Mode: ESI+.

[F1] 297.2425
279.2325 | 100% (C18H31O2+)
186.2211 | 24%
168.7973 | 18%
161.1305 | 21%
136.9529 | 18%
135.1171 | 24% (C10H15+)
133.1012 | 27% (C10H13+)
123.1171 | 26% (C9H15+)
109.1013 | 34% (C8H13+)
95.0857 | 42% (C7H11+)
95.0492 | 29% (C6H7O+)
93.0702 | 32% (C7H9+)
90.9766 | 73%
87.0445 | 22% (C4H7O2+)
83.0856 | 27% (C6H11+)
82.9450 | 23%
81.0702 | 41% (C6H9+)
80.9481 | 39%
71.0861 | 24% (C5H11+)
69.0701 | 22% (C5H9+)
67.0546 | 36% (C5H7+)
57.0704 | 72% (C4H9+)
Result: Composition C18H33O3+; not identified further. Elutes at 4.3 min.

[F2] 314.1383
287.1105 | 9%
286.1072 | 49% (C16H16NO4+)
269.1001 | 18%
268.0968 | 100% (C16H14NO3+)
149.0599 | 33% (C9H9O2+)
105.0336 | 5% (C7H5O+)
Result: C18H19NO4, seen as [M+H]+; assigned to Coumarin 314, CCOC(=O)c1cc2cc3c4c(c2oc1=O)CCCN4CCC3. Class: Coumarins and derivatives. Elutes at 3.7 min.
Ranked candidates for C18H19NO4 [M+H]+: 0.95 Coumarin 314, CCOC(=O)c1cc2cc3c4c(c2oc1=O)CCCN4CCC3; 0.05 none of these

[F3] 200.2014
200.2010 | 100% (C12H26NO+ (precursor))
153.9567 | 3%
146.9612 | 9%
135.9456 | 6%
131.9740 | 9%
128.9511 | 18%
128.1432 | 6% (C8H18N+)
125.9610 | 3%
116.1072 | 3% (C6H14NO+)
102.0912 | 10% (C5H12NO+)
100.0759 | 7% (C5H10NO+)
90.9769 | 3%
88.0759 | 15% (C4H10NO+)
83.0857 | 3% (C6H11+)
81.0700 | 3% (C6H9+)
80.9479 | 3%
74.0967 | 26% (C4H12N+)
74.0602 | 3% (C3H8NO+)
69.0703 | 3% (C5H9+)
62.9822 | 6%
57.0704 | 10% (C4H9+)
55.0548 | 3% (C4H7+)
Result: Likely formula C12H25NO ([M+H]+, ion C12H26NO+). Elutes at 3.9 min.

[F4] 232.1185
173.1016 | 5%
172.0971 | 45% (C8H14NO3+)
158.0815 | 7% (C7H12NO3+)
130.0863 | 4%
101.0598 | 4%
88.0474 | 3%
87.0442 | 100% (C4H7O2+)
86.0602 | 5% (C4H8NO+)
73.0287 | 4%
Result: Likely formula C10H17NO5 ([M+H]+, ion C10H18NO5+). Class: Carboxylic acids and derivatives. Elutes at 4.5 min.
Ranked candidates for C10H17NO5 [M+H]+: 0.32 2-[acetyl(2-acetyloxyethyl)amino]ethyl acetate, CC(=O)OCCN(CCOC(C)=O)C(C)=O; 0.68 none of these

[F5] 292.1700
292.1686 | 33% (C20H22NO+ (precursor))
234.1353 | 14%
233.1331 | 100% (C18H17+)
191.0852 | 15% (C15H11+)
186.1124 | 9%
173.1960 | 7%
172.0972 | 14%
155.0852 | 14% (C12H11+)
149.0236 | 22%
117.0703 | 48% (C9H9+)
113.0599 | 42%
107.0861 | 8% (C8H11+)
106.0734 | 8%
105.0699 | 71% (C8H9+)
101.0593 | 9%
91.0541 | 60% (C7H7+)
90.9767 | 11%
87.0443 | 25%
83.0493 | 8% (C5H7O+)
80.9481 | 7%
72.0448 | 38% (C3H6NO+)
59.0498 | 7% (C3H7O+)
Result: Likely formula C20H21NO ([M+H]+, ion C20H22NO+). Class: Dibenzocycloheptenes. Elutes at 3.8 min.
Ranked candidates for C20H21NO [M+H]+: 0.31 CN(C=O)CCC=C1c2ccccc2CCc2ccccc21; 0.09 CC(=O)NCCC=C1c2ccccc2CCc2ccccc21 (in silico); 0.60 none of these

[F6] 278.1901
278.1900 | 100% (C20H24N+ (precursor))
234.1360 | 9%
233.1327 | 42% (C18H17+)
219.0575 | 5%
218.1094 | 6% (C17H14+•)
205.1012 | 7% (C16H13+)
192.0895 | 3%
191.0856 | 14% (C15H11+)
179.0856 | 3% (C14H11+)
172.0970 | 5%
155.0858 | 8% (C12H11+)
149.0235 | 3%
129.0700 | 3% (C10H9+)
117.0699 | 24% (C9H9+)
106.0733 | 3%
105.0699 | 30% (C8H9+)
92.0577 | 3%
91.0543 | 38% (C7H7+)
87.0442 | 4%
84.0809 | 9% (C5H10N+)
80.9480 | 10%
58.0656 | 4% (C3H8N+)
Result: Composition C20H24N+; not identified further. Class: Dibenzocycloheptenes. Elutes at 3.2 min.

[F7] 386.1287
386.1285 | 100% (C18H20N5O3S+ (precursor))
320.1508 | 6%
311.0800 | 5%
305.1268 | 1%
293.0703 | 6% (C12H13N4O3S+)
245.1022 | 1%
232.1281 | 4%
231.1241 | 30% (C12H15N4O+)
230.1156 | 27% (C12H14N4O+•)
229.1086 | 52% (C12H13N4O+)
215.0930 | 2% (C11H11N4O+)
156.0114 | 12% (C6H6NO2S+)
125.0591 | 1%
108.0445 | 7% (C6H6NO+)
106.0650 | 5% (C7H8N+)
92.0497 | 1% (C6H6N+)
80.9483 | 1%
Result: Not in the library, but it fragments like Sulfapyrazole (Cc1cc(NS(=O)(=O)c2ccc(N)cc2)n(-c2ccccc2)n1) offset by +57.0215 = +C2H3NO. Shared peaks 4, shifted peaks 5. Formula C18H19N5O3S, [M+H]+. The link is tentative. Elutes at 3.4 min.

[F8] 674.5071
513.9072 | 3%
509.2618 | 4%
358.2161 | 3%
309.9364 | 3%
175.1333 | 11% (C9H19O3+)
117.0912 | 49% (C6H13O2+)
115.0760 | 4%
75.9515 | 3%
72.9102 | 3%
59.0496 | 100% (C3H7O+)
57.0340 | 3%
Result: C33H68O12, seen as [M+NH4]+; assigned to PPG (11), CC(O)COC(C)COC(C)COC(C)COC(C)COC(C)COC(C)COC(C)COC(C)COC(C)COC(C)CO. Class: Organooxygen compounds. Elutes at 3.7 min.
Ranked candidates for C33H68O12 [M+NH4]+: 0.93 PPG (11), CC(O)COC(C)COC(C)COC(C)COC(C)COC(C)COC(C)COC(C)COC(C)COC(C)COC(C)CO; 0.07 none of these

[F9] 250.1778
250.1781 | 100% (C13H25NNaO2+ (precursor))
233.1181 | 8%
205.1223 | 7%
203.8769 | 4%
191.0715 | 5%
149.0598 | 5%
145.1016 | 7% (C11H13+)
119.0866 | 4% (C9H11+)
117.0910 | 5% (C6H13O2+)
97.0646 | 4% (C6H9O+)
95.0858 | 5% (C7H11+)
59.0496 | 33% (C3H7O+)
57.0340 | 4% (C3H5O+)
Result: Composition C13H25NNaO2+; not identified further. This ion alone may not settle the call. Elutes at 3.1 min.

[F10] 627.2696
314.1376 | 12% (C18H20NO4+)
313.1305 | 6%
287.1104 | 7%
286.1071 | 48% (C16H16NO4+)
269.1000 | 16%
268.0967 | 100% (C16H14NO3+)
212.1071 | 2%
184.1125 | 2%
Result: Composition C36H39N2O8+; not identified further. Class: Coumarins and derivatives. Elutes at 3.5 min.
Ranked candidates for C18H19NO4 [2M+H]+: 0.30 Coumarin 314, CCOC(=O)c1cc2cc3c4c(c2oc1=O)CCCN4CCC3; 0.70 none of these

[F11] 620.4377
603.4089 | 5% (C32H59O10+)
447.3454 | 5%
321.2426 | 3% (C20H33O3+)
278.2197 | 3%
277.2159 | 32% (C18H29O2+)
233.1898 | 23% (C16H25O+)
209.1187 | 5%
191.1067 | 2% (C12H15O2+)
177.1273 | 3%
177.1131 | 16% (C8H17O4+)
167.1065 | 2%
165.0913 | 15% (C10H13O2+)
149.0960 | 6% (C10H13O+)
147.0802 | 12% (C10H11O+)
134.0896 | 3%
133.0861 | 56% (C6H13O3+)
131.0705 | 6% (C6H11O3+)
121.0648 | 20% (C8H9O+)
89.0598 | 100% (C4H9O2+)
87.0442 | 21% (C4H7O2+)
64.9778 | 2%
57.0704 | 48% (C4H9+)
Result: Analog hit: Nonoxynol-9 | CCCCCCCCCc1ccc(OCCOCCOCCOCCOCCOCCOCCOCCOCCO)cc1 | [M+NH4]+ | delta -14.0157 | -CH2. 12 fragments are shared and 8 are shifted. So [M+NH4]+ of C32H58O10. Reads as one CH2 fewer (demethylated form or lower homolog). The scaffold is a hypothesis. Elutes at 4.2 min.

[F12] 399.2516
399.2517 | 5% (C18H40O7P+ (precursor))
300.1659 | 5%
299.1616 | 40% (C12H28O6P+)
243.0984 | 3%
200.0761 | 8%
199.0732 | 100% (C6H16O5P+)
143.0106 | 18% (C2H8O5P+)
128.9537 | 2%
124.9997 | 7% (C2H6O4P+)
102.0994 | 3%
101.0962 | 48% (C6H13O+)
98.9843 | 18% (H4O4P+)
89.0597 | 2%
83.0857 | 30% (C6H11+)
71.0858 | 2%
59.0496 | 7% (C3H7O+)
58.0736 | 4%
57.0704 | 74% (C4H9+)
55.0548 | 31% (C4H7+)
Result: C18H39O7P, seen as [M+H]+; assigned to Tri(butoxyethyl)phosphate, CCCCOCCOP(=O)(OCCOCCCC)OCCOCCCC. Class: Organic phosphoric acids and derivatives. Elutes at 4.2 min.
Ranked candidates for C18H39O7P [M+H]+: 0.97 Tri(butoxyethyl)phosphate, CCCCOCCOP(=O)(OCCOCCCC)OCCOCCCC; 0.03 none of these

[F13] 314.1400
287.1108 | 8%
286.1072 | 41% (C16H16NO4+)
269.1003 | 17%
268.0968 | 83% (C16H14NO3+)
149.0600 | 100% (C9H9O2+)
105.0336 | 15% (C7H5O+)
Result: Composition C18H20NO4+; not identified further. Class: Coumarins and derivatives. Elutes at 4.1 min.

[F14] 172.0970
172.0972 | 23% (C8H14NO3+ (precursor))
142.1468 | 3%
101.0600 | 3%
100.1121 | 6% (C6H14N+)
89.0710 | 10%
88.0474 | 4%
87.0442 | 100% (C4H7O2+)
86.0603 | 3%
83.0856 | 2%
72.0447 | 5% (C3H6NO+)
Result: Composition C8H14NO3+; not identified further. Elutes at 3.7 min.

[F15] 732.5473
549.6118 | 3%
459.5330 | 3%
447.3464 | 4%
296.0587 | 3%
259.9669 | 3%
237.2049 | 2%
233.1756 | 3%
184.0742 | 3%
175.1319 | 17% (C9H19O3+)
117.0912 | 31% (C6H13O2+)
115.0756 | 4%
68.9485 | 2%
60.9452 | 2%
59.0496 | 100% (C3H7O+)
57.0340 | 3%
52.9416 | 2%
Result: C36H74O13, seen as [M+NH4]+; assigned to PPG (12), CC(O)COC(C)COC(C)COC(C)COC(C)COC(C)COC(C)COC(C)COC(C)COC(C)COC(C)COC(C)CO. Class: Organooxygen compounds. Elutes at 3.9 min.
Ranked candidates for C36H74O13 [M+NH4]+: 0.94 PPG (12), CC(O)COC(C)COC(C)COC(C)COC(C)COC(C)COC(C)COC(C)COC(C)COC(C)COC(C)COC(C)CO; 0.06 none of these

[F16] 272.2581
272.2589 | 100% (C16H34NO2+ (precursor))
266.2248 | 6%
259.8004 | 5%
255.2505 | 9%
254.2478 | 54% (C16H32NO+)
135.0030 | 13%
108.1038 | 5%
104.0709 | 8% (C4H10NO2+)
99.0807 | 9% (C6H11O+)
86.0605 | 5% (C4H8NO+)
85.1017 | 5% (C6H13+)
83.0856 | 10% (C6H11+)
82.9454 | 7%
81.0703 | 5% (C6H9+)
69.0699 | 4% (C5H9+)
58.0657 | 11% (C3H8N+)
55.0547 | 7% (C4H7+)
Result: Likely formula C16H33NO2 ([M+H]+, ion C16H34NO2+). Elutes at 3.4 min.
Ranked candidates for C16H33NO2 [M+H]+: 0.06 3-dehydrohexadecasphinganine, CCCCCCCCCCCCCC(=O)C(N)CO; 0.04 3-hydroxyhexadecanamide, CCCCCCCCCCCCCC(O)CC(N)=O (in silico); 0.90 none of these

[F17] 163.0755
163.0755 | 29% (C10H11O2+ (precursor))
139.9823 | 15%
116.9661 | 6%
116.0706 | 3%
106.0368 | 8%
105.0336 | 100% (C7H5O+)
84.9599 | 3%
80.9453 | 3%
Result: Composition C10H11O2+; not identified further. Possibly formed in the source. Elutes at 3.0 min.

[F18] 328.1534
287.1129 | 6%
286.1080 | 50% (C16H16NO4+)
282.1107 | 5%
269.1006 | 22%
268.0972 | 100% (C16H14NO3+)
121.1017 | 4% (C9H13+)
95.0161 | 6%
82.9448 | 4%
81.0701 | 4%
80.9483 | 7%
Result: Likely formula C19H21NO4 ([M+H]+, ion C19H22NO4+). Elutes at 3.8 min.
Ranked candidates for C19H21NO4 [M+H]+: 0.46 CC(C)OC(=O)c1cc2cc3c4c(c2oc1=O)CCCN4CCC3; 0.03 CCCOC(=O)c1cc2cc3c4c(c2oc1=O)CCCN4CCC3 (in silico); 0.51 none of these

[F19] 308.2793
292.2565 | 4%
291.2523 | 24% (C16H35O4+)
269.7317 | 2%
152.0999 | 4%
151.0967 | 100% (C6H15O4+)
135.8202 | 3%
133.0860 | 29%
109.1014 | 3%
107.0699 | 4%
101.0597 | 2%
90.9766 | 9%
90.0634 | 3%
89.0598 | 92%
87.0445 | 3%
85.1013 | 63% (C6H13+)
83.0858 | 3%
71.0859 | 59% (C5H11+)
59.0496 | 5% (C3H7O+)
57.0704 | 48% (C4H9+)
Result: Likely formula C16H34O4 ([M+NH4]+, ion C16H38NO4+). Class: Organooxygen compounds. Elutes at 4.0 min.
Ranked candidates for C16H34O4 [M+NH4]+: 0.49 2-[2-(2-decoxyethoxy)ethoxy]ethanol, CCCCCCCCCCOCCOCCOCCO; 0.14 2-[2-[2-(8-methylnonoxy)ethoxy]ethoxy]ethanol, CC(C)CCCCCCCOCCOCCOCCO; 0.06 2-[2-[2-(3-methylnonoxy)ethoxy]ethoxy]ethanol, CCCCCCC(C)CCOCCOCCOCCO; 0.04 2-[2-[2-(7-methylnonoxy)ethoxy]ethoxy]ethanol, CCC(C)CCCCCCOCCOCCOCCO; 0.27 none of these

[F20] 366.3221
350.2984 | 6%
349.2959 | 25% (C19H41O5+)
196.1266 | 4%
195.1229 | 52% (C8H19O5+)
177.1123 | 11%
162.9978 | 3%
151.0966 | 5% (C6H15O4+)
133.0861 | 38%
107.0704 | 8% (C4H11O3+)
99.1167 | 3%
90.0633 | 4%
89.0598 | 100%
85.1013 | 19% (C6H13+)
71.0859 | 18% (C5H11+)
57.0704 | 20% (C4H9+)
Result: Likely formula C19H40O5 ([M+NH4]+, ion C19H44NO5+). Class: Organooxygen compounds. Elutes at 4.4 min.
Ranked candidates for C19H40O5 [M+NH4]+: 0.49 2-[2-[2-(2-undecoxyethoxy)ethoxy]ethoxy]ethanol, CCCCCCCCCCCOCCOCCOCCOCCO; 0.51 none of these

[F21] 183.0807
183.0806 | 20% (C13H11O+ (precursor))
165.0914 | 2%
159.9693 | 10%
141.9588 | 8%
131.9745 | 19%
125.0602 | 2%
123.0804 | 2%
116.0707 | 2%
113.9639 | 47%
106.0370 | 7%
105.0337 | 100% (C7H5O+ benzoyl)
95.0491 | 4%
90.9479 | 3%
72.9375 | 6%
Result: C13H10O, seen as [M+H]+; assigned to Benzophenone, O=C(c1ccccc1)c1ccccc1. Class: Benzene and substituted derivatives. Elutes at 3.9 min.
Ranked candidates for C13H10O [M+H]+: 0.95 Benzophenone, O=C(c1ccccc1)c1ccccc1; 0.05 none of these

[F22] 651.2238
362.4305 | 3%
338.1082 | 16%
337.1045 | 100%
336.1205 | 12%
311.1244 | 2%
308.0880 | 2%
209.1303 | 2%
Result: No annotation. Elutes at 3.8 min.

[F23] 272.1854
256.1624 | 10%
255.1588 | 62% (C14H23O4+)
196.1415 | 11%
195.1381 | 100% (C12H19O2+)
193.1588 | 3%
192.9102 | 2%
167.1437 | 3%
156.0122 | 2%
151.1489 | 3%
149.1322 | 4%
139.0754 | 4%
137.0961 | 3%
135.0031 | 3%
109.1013 | 8% (C8H13+)
83.0855 | 3%
57.0706 | 4% (C4H9+)
Result: Composition C14H26NO4+; not identified further. Elutes at 3.2 min.

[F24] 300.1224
287.1102 | 4%
286.1069 | 19% (C16H16NO4+)
269.0998 | 19%
268.0965 | 100% (C16H14NO3+)
Result: Likely formula C17H17NO4 ([M+H]+, ion C17H18NO4+). Class: Coumarins and derivatives. Elutes at 3.3 min.
Ranked candidates for C17H17NO4 [M+H]+: 0.20 COC(=O)c1cc2cc3c4c(c2oc1=O)CCCN4CCC3 (in silico); 0.80 none of these

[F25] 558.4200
447.3477 | 4%
310.1750 | 3%
293.0536 | 3%
175.1329 | 14% (C9H19O3+)
158.9647 | 4%
117.0911 | 34% (C6H13O2+)
90.9766 | 3%
80.9479 | 3%
71.0674 | 2%
59.0496 | 100% (C3H7O+)
57.0340 | 5% (C3H5O+)
Result: C27H56O10, seen as [M+NH4]+; assigned to PPG (9), CC(O)COC(C)COC(C)COC(C)COC(C)COC(C)COC(C)COC(C)COC(C)CO. Class: Organooxygen compounds. Elutes at 3.3 min.
Ranked candidates for C27H56O10 [M+NH4]+: 0.96 PPG (9), CC(O)COC(C)COC(C)COC(C)COC(C)COC(C)COC(C)COC(C)COC(C)CO; 0.04 none of these

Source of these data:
Sample origin: Homo sapiens
Mass spectrometer: Q Exactive
Sample: extract: ethanol-water (9:1); run type: standard; method: C18 reverse phase, positive ESI, Q Exactive
